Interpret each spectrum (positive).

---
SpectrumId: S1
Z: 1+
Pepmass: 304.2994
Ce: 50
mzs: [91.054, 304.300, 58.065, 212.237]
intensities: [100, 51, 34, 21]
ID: Benzododecinium, CCCCCCCCCCCC[N+](C)(C)Cc1ccccc1 or a close isomer (C21H38N, [M]+). It comes off at 4.8 min.
Annotated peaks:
58.065: C3H8N+
91.054: C7H7+
212.237: C14H30N+ (C7H8 lost)
304.300: C21H38N+ (precursor)
Chance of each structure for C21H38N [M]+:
Benzododecinium, CCCCCCCCCCCC[N+](C)(C)Cc1ccccc1, p=0.97
something else, p=0.03

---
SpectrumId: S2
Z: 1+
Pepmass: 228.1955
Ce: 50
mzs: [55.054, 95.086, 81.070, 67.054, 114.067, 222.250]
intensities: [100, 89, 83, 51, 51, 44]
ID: Composition C13H26NO2+; not identified further. It comes off at 4.8 min.
Annotated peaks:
55.054: C4H7+ (C9H19NO2 lost)
67.054: C5H7+ (C8H19NO2 lost)
81.070: C6H9+ (C7H17NO2 lost)
95.086: C7H11+ (C6H15NO2 lost)

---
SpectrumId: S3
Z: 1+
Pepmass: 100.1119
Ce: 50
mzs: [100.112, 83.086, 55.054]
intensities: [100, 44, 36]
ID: Composition C6H14N+; not identified further. It comes off at 4.8 min.
Annotated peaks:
55.054: C4H7+ (C2H7N lost)
83.086: C6H11+ (NH3 lost)
100.112: C6H14N+ (precursor)

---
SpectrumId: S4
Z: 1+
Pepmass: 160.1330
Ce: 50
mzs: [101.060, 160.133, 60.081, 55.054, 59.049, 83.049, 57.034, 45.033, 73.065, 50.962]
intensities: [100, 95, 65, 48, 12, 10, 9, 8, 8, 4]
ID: Composition C8H18NO2+; not identified further. It comes off at 4.8 min.
Annotated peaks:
45.033: C2H5O+ (C6H13NO lost)
55.054: C4H7+ (C4H11NO2 lost)
57.034: C3H5O+ (C5H13NO lost)
59.049: C3H7O+ (C5H11NO lost)
60.081: C3H10N+ (C5H8O2 lost)
73.065: C4H9O+ (C4H9NO lost)
83.049: C5H7O+ (C3H11NO lost)
101.060: C5H9O2+ (C3H9N lost)
160.133: C8H18NO2+ (precursor)

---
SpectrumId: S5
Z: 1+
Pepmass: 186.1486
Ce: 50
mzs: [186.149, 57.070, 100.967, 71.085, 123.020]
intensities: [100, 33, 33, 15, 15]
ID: Composition C10H20NO2+; not identified further. It comes off at 4.8 min.
Annotated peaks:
57.070: C4H9+ (C6H11NO2 lost)
71.085: C5H11+ (C5H9NO2 lost)
186.149: C10H20NO2+ (precursor)

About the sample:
Instrument: Thermo Orbitrap Exploris 240
Run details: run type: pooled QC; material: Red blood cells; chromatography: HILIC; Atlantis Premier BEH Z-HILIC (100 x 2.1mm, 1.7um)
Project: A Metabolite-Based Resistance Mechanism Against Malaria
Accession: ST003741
